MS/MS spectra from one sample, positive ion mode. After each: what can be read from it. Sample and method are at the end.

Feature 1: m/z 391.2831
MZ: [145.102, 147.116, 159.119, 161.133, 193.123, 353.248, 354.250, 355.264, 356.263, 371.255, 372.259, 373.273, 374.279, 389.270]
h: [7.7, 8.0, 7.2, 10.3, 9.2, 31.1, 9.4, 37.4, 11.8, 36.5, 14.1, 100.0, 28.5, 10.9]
annotation: ["C11H13+", "C11H15+", null, "C12H17+", "C12H17O2+", null, null, "C24H35O2+ loss of 2 H2O", null, null, null, "C24H37O3+ loss of H2O", null, null]
Interpretation: Composition C24H39O4+; not identified further. Confidence 1.00. Elutes at 4.5 min.

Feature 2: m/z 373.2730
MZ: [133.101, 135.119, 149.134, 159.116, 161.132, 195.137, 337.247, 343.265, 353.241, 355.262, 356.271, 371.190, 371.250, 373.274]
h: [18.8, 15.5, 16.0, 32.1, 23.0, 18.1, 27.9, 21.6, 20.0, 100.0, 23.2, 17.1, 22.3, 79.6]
annotation: ["C10H13+", null, null, "C12H15+", "C12H17+", "C12H19O2+", null, "C23H35O2+ loss of CH2O", null, "C24H35O2+ loss of H2O", "C24H36O2+•", null, null, "precursor"]
Interpretation: Composition C24H37O3+; not identified further. Confidence 1.00. Elutes at 4.2 min.

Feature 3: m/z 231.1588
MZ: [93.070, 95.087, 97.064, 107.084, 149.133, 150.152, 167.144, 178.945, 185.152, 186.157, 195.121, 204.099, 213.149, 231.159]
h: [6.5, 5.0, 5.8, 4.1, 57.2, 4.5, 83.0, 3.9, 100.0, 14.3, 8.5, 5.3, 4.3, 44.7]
annotation: ["C7H9+", null, "C6H9O+", null, "C11H17+ loss of CH6O4", null, "C11H19O+ loss of CH2O2 + H2O", null, "C11H21O2+ loss of CH2O2", null, null, null, "C12H21O3+ loss of H2O", "precursor"]
Interpretation: Ion C12H23O4+, likely [M+H]+ of C12H22O4; structure open. Confidence 0.97. Elutes at 4.4 min.

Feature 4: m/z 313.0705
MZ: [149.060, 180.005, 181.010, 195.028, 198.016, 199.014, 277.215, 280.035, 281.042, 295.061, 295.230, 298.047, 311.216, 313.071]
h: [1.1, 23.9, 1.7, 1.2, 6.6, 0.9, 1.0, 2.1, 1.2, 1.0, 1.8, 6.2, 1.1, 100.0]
annotation: ["C9H9O2+", null, null, "C9H7O5+", "C8H6O6+•", null, null, null, null, "C17H11O5+ loss of H2O", null, "C16H10O6+•", null, "precursor"]
Interpretation: Ion C17H13O6+, likely [M+H]+ of C17H12O6; structure open. Confidence 0.99. Elutes at 4.5 min.
Ranked candidates for C17H12O6 [M+H]+: Betavulgarin, COc1c2c(cc3occ(-c4ccccc4O)c(=O)c13)OCO2 0.49; none of these 0.51

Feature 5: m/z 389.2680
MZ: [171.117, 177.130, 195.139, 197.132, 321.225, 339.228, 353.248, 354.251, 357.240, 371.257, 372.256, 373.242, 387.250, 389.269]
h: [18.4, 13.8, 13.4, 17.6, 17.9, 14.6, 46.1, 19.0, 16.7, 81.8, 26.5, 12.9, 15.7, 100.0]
annotation: ["C13H15+", null, "C12H19O2+", "C15H17+", null, null, "C24H33O2+ loss of 2 H2O", null, "C23H33O3+ loss of CH4O", "C24H35O3+ loss of H2O", null, null, null, "precursor"]
Interpretation: Composition C24H37O4+; not identified further. Possibly formed in the source. Confidence 0.98. Elutes at 4.3 min.

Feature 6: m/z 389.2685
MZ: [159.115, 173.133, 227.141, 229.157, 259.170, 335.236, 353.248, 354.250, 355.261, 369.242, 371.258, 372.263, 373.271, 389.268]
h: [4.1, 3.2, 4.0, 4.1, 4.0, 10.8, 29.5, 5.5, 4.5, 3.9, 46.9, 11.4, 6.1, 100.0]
annotation: [null, "C13H17+", "C16H19O+", "C16H21O+", "C17H23O2+", "C24H31O+ loss of 3 H2O", "C24H33O2+ loss of 2 H2O", null, null, null, "C24H35O3+ loss of H2O", null, null, "precursor"]
Interpretation: Composition C24H37O4+; not identified further. Likely class: Steroids and steroid derivatives. Confidence 1.00. Elutes at 4.4 min.

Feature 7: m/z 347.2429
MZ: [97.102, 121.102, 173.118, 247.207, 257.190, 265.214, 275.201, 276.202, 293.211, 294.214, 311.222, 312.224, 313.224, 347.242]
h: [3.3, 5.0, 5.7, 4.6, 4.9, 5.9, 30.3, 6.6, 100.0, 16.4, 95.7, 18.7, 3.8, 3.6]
annotation: [null, "C9H13+", "C9H17O3+", "C17H27O+", "C18H25O+ loss of H10O5", "C17H29O2+ loss of CH6O4", "C18H27O2+ loss of H8O4", null, "C18H29O3+ loss of 3 H2O", null, "C18H31O4+ loss of 2 H2O", null, null, "precursor"]
Interpretation: Ion C18H35O6+, likely [M+H]+ of C18H34O6; structure open. Likely class: Fatty Acyls. Confidence 0.99. Elutes at 4.3 min.
Ranked candidates for C18H34O6 [M+H]+: Phloionic acid, O=C(O)CCCCCCCC(O)C(O)CCCCCCCC(=O)O 0.46; 13-(2,3-dihydroxycyclopentyl)-6,7-dihydroxytridecanoic acid, O=C(O)CCCCC(O)C(O)CCCCCCC1CCC(O)C1O 0.03; none of these 0.51

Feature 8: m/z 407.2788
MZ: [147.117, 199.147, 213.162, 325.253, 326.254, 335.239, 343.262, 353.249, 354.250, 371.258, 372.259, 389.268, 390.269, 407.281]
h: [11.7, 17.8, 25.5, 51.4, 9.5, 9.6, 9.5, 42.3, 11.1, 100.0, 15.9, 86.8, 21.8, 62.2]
annotation: ["C11H15+", "C15H19+", "C16H21+", "C23H33O+ loss of CH6O4", null, "C24H31O+ loss of H8O4", "C23H35O2+ loss of CH2O2 + H2O", "C24H33O2+ loss of 3 H2O", null, "C24H35O3+ loss of 2 H2O", null, "C24H37O4+ loss of H2O", null, "precursor"]
Interpretation: Level 3: C24H38O5 | [M+H]+ | 3-alpha-7-beta-12-keto or isomer | CC(CCC(=O)O)C1CCC2C3C(O)CC4CC(O)CCC4(C)C3CC(=O)C12C. Elutes at 4.4 min.

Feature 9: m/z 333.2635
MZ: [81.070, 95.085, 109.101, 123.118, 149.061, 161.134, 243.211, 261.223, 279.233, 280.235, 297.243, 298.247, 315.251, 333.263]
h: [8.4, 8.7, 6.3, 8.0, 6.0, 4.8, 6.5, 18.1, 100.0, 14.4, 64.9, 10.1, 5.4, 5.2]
annotation: ["C6H9+", "C7H11+", "C8H13+", "C9H15+", null, "C12H17+", "C18H27+ loss of H10O5", "C18H29O+ loss of H8O4", "C18H31O2+ loss of 3 H2O", null, "C18H33O3+ loss of 2 H2O", null, "C18H35O4+ loss of H2O", "precursor"]
Interpretation: Ion C18H37O5+, likely [M+H]+ of C18H36O5; structure open. Confidence 0.98. Elutes at 4.5 min.

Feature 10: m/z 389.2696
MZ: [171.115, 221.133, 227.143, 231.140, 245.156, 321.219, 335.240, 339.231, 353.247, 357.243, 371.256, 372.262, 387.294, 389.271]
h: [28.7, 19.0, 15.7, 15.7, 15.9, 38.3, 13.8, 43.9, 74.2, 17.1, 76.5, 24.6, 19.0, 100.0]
annotation: [null, null, "C16H19O+", null, null, "C23H29O+ loss of CH8O3", null, "C23H31O2+ loss of CH6O2", "C24H33O2+ loss of 2 H2O", "C23H33O3+ loss of CH4O", "C24H35O3+ loss of H2O", null, null, "precursor"]
Interpretation: Composition C24H37O4+; not identified further. Possibly formed in the source. Confidence 1.00. Elutes at 4.3 min.

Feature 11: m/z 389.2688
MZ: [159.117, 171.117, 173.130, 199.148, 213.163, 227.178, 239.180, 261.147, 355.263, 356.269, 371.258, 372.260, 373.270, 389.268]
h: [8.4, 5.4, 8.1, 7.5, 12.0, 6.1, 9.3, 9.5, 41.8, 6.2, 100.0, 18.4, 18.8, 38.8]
annotation: ["C12H15+", "C13H15+", null, "C15H19+", "C16H21+", "C17H23+", "C18H23+", "C16H21O3+", null, null, "C24H35O3+ loss of H2O", null, null, "precursor"]
Interpretation: Composition C24H37O4+; not identified further. Confidence 1.00. Co-elutes with scan 8, which gives this ion as a fragment: possibly formed in the source. Elutes at 4.3 min.

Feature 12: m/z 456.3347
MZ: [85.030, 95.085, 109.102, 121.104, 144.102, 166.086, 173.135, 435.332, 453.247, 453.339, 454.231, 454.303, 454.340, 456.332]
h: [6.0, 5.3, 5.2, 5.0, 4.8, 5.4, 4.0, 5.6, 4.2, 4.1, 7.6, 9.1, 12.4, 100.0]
annotation: [null, "C7H11+", "C8H13+", null, "C7H14NO2+", "C9H12NO2+", null, null, null, null, null, null, null, "precursor"]
Interpretation: Lipid: CAR 18:2;O2 (C25H45NO6, [M+H]+). Elutes at 4.6 min.

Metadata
Species: Mus musculus
Acquired on: maXis
Treatment: poly I:C, Streptococcus
Material: cecum
Dataset: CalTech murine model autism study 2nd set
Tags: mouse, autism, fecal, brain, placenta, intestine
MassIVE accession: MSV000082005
